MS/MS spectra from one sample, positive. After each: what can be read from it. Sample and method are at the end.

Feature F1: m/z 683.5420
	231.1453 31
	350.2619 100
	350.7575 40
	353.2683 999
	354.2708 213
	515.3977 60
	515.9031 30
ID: Composition C38H76NaO8+; not identified further. Retention time: 9.4 min.

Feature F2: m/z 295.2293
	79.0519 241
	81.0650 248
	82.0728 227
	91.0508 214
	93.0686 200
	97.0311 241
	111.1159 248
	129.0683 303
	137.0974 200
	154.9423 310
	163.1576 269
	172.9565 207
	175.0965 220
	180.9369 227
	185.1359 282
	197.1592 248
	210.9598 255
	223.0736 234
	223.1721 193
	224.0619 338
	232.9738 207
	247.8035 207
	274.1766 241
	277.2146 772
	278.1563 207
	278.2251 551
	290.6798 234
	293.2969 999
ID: No confident match or formula. Retention time: 8.0 min.

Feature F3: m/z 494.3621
	155.0104 29 "C3H8O5P+"
	322.3491 375 "C22H44N+"
	323.3533 89
	340.3613 105 "C22H46NO+"
	341.3622 17
	363.1743 12
	420.3262 54 "C22H47NO4P+"
	451.3186 19
	475.3066 12
	476.3601 42
	491.3658 21
	494.3620 999 "C25H53NO6P+ precursor"
ID: Tentative: LPE O-20:1 (C25H52NO6P, [M+H]+). Retention time: 9.6 min.

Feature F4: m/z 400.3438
	85.0283 166 "C4H5O2+"
	144.1037 15 "C7H14NO2+"
	239.2392 10 "C16H31O+"
	341.2710 46 "C20H37O4+"
	342.2699 6
	400.3441 999 "C23H46NO4+ precursor"
ID: [M+H]+ of CAR 16:0, C23H45NO4 (rule-based lipid annotation). Branching and the place of the chain on the backbone are not determined. Retention time: 8.0 min.

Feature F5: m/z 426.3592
	85.0282 250 "C4H5O2+"
	144.1039 24
	265.2534 13 "C18H33O+"
	269.1749 8
	367.2869 35 "C22H39O4+"
	426.3590 999 "C25H48NO4+ precursor"
ID: Composition C25H48NO4+; not identified further. Retention time: 8.3 min.

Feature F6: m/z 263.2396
	81.0707 106 "C6H9+"
	82.0746 32
	84.0910 45
	85.1004 40 "C6H13+"
	93.0714 107 "C7H9+"
	95.0428 38
	95.0855 294 "C7H11+"
	97.1042 80
	109.1028 145 "C8H13+"
	112.0298 41
	112.0849 41
	121.0991 93
	123.1183 93 "C9H15+"
	135.1177 94 "C10H15+"
	137.1343 89 "C10H17+"
	141.0592 38
	149.1357 79
	151.1495 42 "C11H19+"
	155.1463 58
	163.1484 54 "C12H19+"
	169.1398 32
	179.1475 32
	183.1831 46
	203.1848 57
	219.2105 54 "C16H27+"
	245.2278 103 "C18H29+"
	246.2273 71
	263.2401 999 "C18H31O+ precursor"
ID: Composition C18H31O+; not identified further. Possibly formed in the source. Retention time: 9.0 min.

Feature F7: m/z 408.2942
	81.0700 442 "C6H9+"
	93.0697 64 "C7H9+"
	95.0853 257 "C7H11+"
	102.0558 39
	107.0836 79
	109.1023 191 "C8H13+"
	119.0187 101
	121.1018 209 "C9H13+"
	123.1177 225 "C9H15+"
	135.1190 182
	136.0438 999 "C4H10NO2S+"
	137.0495 111
	137.1364 204
	147.1195 40
	149.1329 211 "C11H17+"
	161.1332 75 "C12H17+"
	163.1515 157
	175.1533 42 "C10H23S+"
	177.1653 128 "C13H21+"
	189.1627 69 "C14H21+"
	191.1781 115
	203.1807 44 "C15H23+"
	205.1948 83 "C15H25+"
	217.1966 74 "C16H25+"
	273.2596 173
	274.2584 51 "C16H36NS+"
	390.2823 36
	408.2950 547 "C24H42NO2S+ precursor"
ID: C24H42NO2S+; most likely C24H41NO2S as [M+H]+. No structure assigned. Class: Prenol lipids. Retention time: 8.2 min.
Possible structures for C24H41NO2S [M+H]+ (probability): COC(=O)C(N)CSCC=C(C)CCC=C(C)CCC=C(C)CCC=C(C)C: 0.33 | COC(=O)C(CS)NCC=C(C)CCC=C(C)CCC=C(C)CCC=C(C)C: 0.05 | COC(=O)C(N)CSC(C=C(C)CCC=C(C)C)CC=C(C)CCC=C(C)C: 0.03 | not listed: 0.59

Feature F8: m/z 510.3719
	142.0278 999
	147.1190 64
	161.1333 46 "C12H17+"
	175.1492 48 "C13H19+"
	191.1791 34
	201.1630 35 "C15H21+"
	215.1794 49 "C16H23+"
	217.1987 33
	273.2589 30 "C20H33+"
	369.3532 432 "C27H45+"
	370.3572 107
	473.3638 30
	507.3706 30
	508.3897 33
ID: C29H52NO4P, [M+H]+: C(C)(C)CCCC(C)C1CCC2C3CC=C4CC(OP(=O)(O)OCCN)CCC4(C)C3CCC12C or an isomer (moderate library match). Retention time: 9.2 min.

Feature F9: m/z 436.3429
	119.0851 45 "C9H11+"
	133.1007 59 "C10H13+"
	135.1189 70
	145.1035 64
	146.1121 60
	147.1195 58
	149.1345 87
	161.1307 61
	171.1169 51 "C13H15+"
	187.1500 45 "C14H19+"
	195.1378 80 "C12H19O2+"
	199.1503 72 "C15H19+"
	215.1805 50 "C16H23+"
	231.1744 43 "C16H23O+"
	243.1788 71
	309.2592 540 "C23H33+"
	310.2630 117
	337.2527 188 "C24H33O+"
	355.2662 385 "C24H35O2+"
	356.2692 137
	373.2721 440 "C24H37O3+"
	382.2953 52 "C22H40NO4+"
	383.2961 119 "C26H39O2+"
	384.2980 81
	417.2936 79
	419.2485 132
	419.3162 999 "C26H43O4+"
	420.3180 392
ID: C26H46NO4+; most likely C26H42O4 as [M+NH4]+. No structure assigned. Retention time: 8.1 min.
Possible structures for C26H42O4 [M+NH4]+ (probability): CCOC(=O)CCC(C)C1CCC2C3CCC4CC(O)CCC4(C)C3CC(=O)C12C (in silico): 0.10 | not listed: 0.90

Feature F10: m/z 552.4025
	104.1073 199 "C5H14NO+"
	125.0005 76 "C2H6O4P+"
	128.1083 24
	133.1020 27
	161.1374 32
	184.0749 774
	185.0787 69
	221.1586 24
	258.1099 31 "C8H21NO6P+"
	279.2319 47 "C18H31O2+"
	369.3376 119 "C23H45O3+"
	499.3711 39
	517.3832 33
	534.3986 47
	549.3711 92
	550.4042 44
	552.4022 999 "C28H59NO7P+ precursor"
ID: Lipid: LPC 20:0 (C28H58NO7P, [M+H]+). Branching and the place of the chain on the backbone are not determined. Retention time: 9.4 min.

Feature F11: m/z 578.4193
	88.0403 30 "C3H6NO2+"
	95.0867 66 "C7H11+"
	101.0725 35
	104.1065 248 "C5H14NO+"
	125.0016 33 "C2H6O4P+"
	145.1023 35 "C11H13+"
	184.0751 665
	185.0802 70
	259.1120 30
	261.1667 32 "C20H21+"
	279.2351 52 "C18H31O2+"
	334.2441 77
	335.2199 35
	352.2509 102
	353.2566 31
	395.3477 129
	396.3587 60
	557.3848 39
	558.4554 38
	559.3994 37
	560.4135 99 "C30H59NO6P+"
	561.4218 46
	562.3528 37
	575.3296 59
	575.3903 429
	576.3951 234
	576.4615 128
	578.4188 999 "C30H61NO7P+ precursor"
ID: Lipid: LPC 22:1 (C30H60NO7P, [M+H]+). Retention time: 9.5 min.

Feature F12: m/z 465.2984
	98.9851 46 "H4O4P+"
	127.0158 145 "C2H8O4P+"
	133.1028 34
	149.1326 62 "C11H17+"
	155.0119 176
	183.0437 603
	195.1344 30
	201.0531 157 "C5H14O6P+"
	339.2917 999 "C21H39O3+"
	340.2942 313
	341.2953 35
	445.3291 41
	447.2878 360 "C23H44O6P+"
	447.3535 68
	448.2892 52
	463.3425 66
ID: C23H46O7P+; most likely C23H45O7P as [M+H]+. No structure assigned. Retention time: 9.1 min.
Possible structures for C23H45O7P [M+H]+ (probability): CCCCCCCCC=CCCCCCCCC(=O)OCC(O)COP(=O)(O)OCC: 0.50 | CCCCCCCCC=CCCCCCCCC(=O)OCC(O)COP(=O)(OC)OC: 0.18 | not listed: 0.32

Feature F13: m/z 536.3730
	95.0865 159 "C7H11+"
	109.1029 104 "C8H13+"
	120.9712 87
	121.1011 122 "C9H13+"
	140.1425 67 "C9H18N+"
	142.0277 102
	161.1316 75 "C12H17+"
	175.1478 107 "C13H19+"
	243.1467 74
	263.1727 85
	277.2215 89
	283.1403 72
	345.2026 84 "C14H34O7P+"
	364.3605 132 "C24H46NO+"
	369.1919 84
	393.3377 69 "C25H45O3+"
	395.3539 638 "C25H47O3+"
	396.3548 345
	433.1518 100
	435.3286 72
	517.3901 85
	519.3966 75
	533.2828 999
	533.3831 664
	533.4437 77
	534.2793 408
	534.3913 253
	536.3751 956 "C27H55NO7P+ precursor"
ID: [M+H]+ of LPE 22:1, C27H54NO7P (rule-based lipid annotation). Double-bond position and branching are not determined. Retention time: 9.4 min.

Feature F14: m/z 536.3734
	95.0849 58 "C7H11+"
	104.1059 114 "C5H14NO+"
	109.1036 82
	125.0015 119 "C2H6O4P+"
	133.1012 54 "C10H13+"
	151.1141 66
	155.0876 79
	175.1495 83 "C13H19+"
	184.0757 925 "C12H10NO+"
	185.0800 74
	195.1310 63
	243.1702 54
	295.2305 58
	323.2683 59
	342.3107 50
	385.3121 54 "C26H41O2+"
	461.3269 63
	500.3725 50
	501.4202 65
	517.3806 91
	518.3580 94 "C27H53NO6P+"
	520.3156 56
	533.2578 66
	533.3472 117
	533.4417 54
	534.2909 61
	534.3784 200
	536.3701 999 "C27H55NO7P+ precursor"
ID: Level 3: LPC 19:1 | C27H54NO7P | [M+H]+. Double-bond position and branching are not determined. Retention time: 8.2 min.

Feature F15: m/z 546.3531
	86.0952 40
	104.1076 315 "C5H14NO+"
	146.9824 79 "C2H5NaO4P+"
	184.0752 110
	341.3075 86 "C21H41O3+"
	487.2802 654 "C23H45NaO7P+"
	488.2855 108
	543.3466 99
	543.8484 73
	546.3544 999 "C26H54NNaO7P+ precursor"
ID: [M+Na]+ of C26H54NO7P. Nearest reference: LPC 18:0; the fit is partial. The spectrum gives chain length, not branching or attachment site. Retention time: 8.4 min.

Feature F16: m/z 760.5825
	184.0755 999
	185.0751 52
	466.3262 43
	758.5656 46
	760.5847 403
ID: C42H83NO8P+; most likely C42H82NO8P as [M+H]+. No structure assigned. Retention time: 8.8 min.

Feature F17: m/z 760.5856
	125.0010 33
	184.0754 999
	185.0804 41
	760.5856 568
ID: Fragments are those of a phosphatidylcholine. Mass fits PC 34:1, C42H82NO8P, as [M+H]+. Retention time: 9.3 min.

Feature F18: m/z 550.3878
	104.1070 208 "C5H14NO+"
	125.0010 47 "C2H6O4P+"
	166.0658 25
	184.0752 696
	185.0780 50
	258.1066 26
	367.3269 33
	532.3696 43
	547.3069 24
	547.3651 133
	548.3668 37
	550.3874 999 "C28H57NO7P+ precursor"
ID: Lipid: LPC 20:1 (C28H56NO7P, [M+H]+). The chain is known only by its carbons and double bonds. Retention time: 8.6 min.

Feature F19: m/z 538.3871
	104.0914 56
	104.1072 179 "C5H14NO+"
	119.0871 78 "C9H11+"
	121.0998 118
	133.0885 85
	184.0741 745 "C5H15NO4P+"
	185.0797 59
	194.9955 76
	195.1422 73
	203.1501 64
	231.1821 65
	283.2675 69
	300.2909 83 "C18H38NO2+"
	355.3233 112 "C22H43O3+"
	356.3302 67 "C25H42N+"
	478.3350 74 "C24H49NO6P+"
	499.3778 115 "C25H56O7P+"
	517.3917 100
	518.4052 91
	519.3974 86
	520.3910 79
	535.2953 142
	535.3425 62
	535.3892 110
	536.3165 115
	536.4056 351
	536.5917 61
	538.3916 999 "C27H57NO7P+ precursor"
ID: lysophosphatidylcholine; LPC 19:0; C27H56NO7P; [M+H]+. Branching and the place of the chain on the backbone are not determined. Retention time: 8.9 min.

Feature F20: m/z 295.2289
	81.0333 65 "C5H5O+"
	81.1064 74
	83.0854 122 "C6H11+"
	99.0809 117 "C6H11O+"
	109.0671 55
	121.1034 76
	123.0889 67
	135.1170 143 "C10H15+"
	147.1177 102 "C11H15+"
	149.1326 117 "C11H17+"
	151.1135 251 "C10H15O+"
	152.1228 55
	163.1133 131 "C11H15O+"
	175.1500 62 "C13H19+"
	177.1331 83
	177.1646 81 "C13H21+"
	184.0743 115
	189.1194 85
	231.2191 74
	259.2079 175 "C18H27O+"
	274.1682 176
	277.2196 999 "C18H29O2+"
	278.1714 58
	278.2263 134
	281.0472 72
	283.1622 53
	293.2966 196
	295.2293 76 "C18H31O3+ precursor"
ID: C18H31O3+; most likely C18H30O3 as [M+H]+. No structure assigned. Class: Fatty Acyls. Retention time: 8.0 min.

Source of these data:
Sample origin: Mus musculus
Mass spectrometer: maXis
Preparation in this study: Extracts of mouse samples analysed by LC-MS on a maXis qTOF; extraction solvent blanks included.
Genotype: Cd8a knockout
Model: MUP-uPA
Title: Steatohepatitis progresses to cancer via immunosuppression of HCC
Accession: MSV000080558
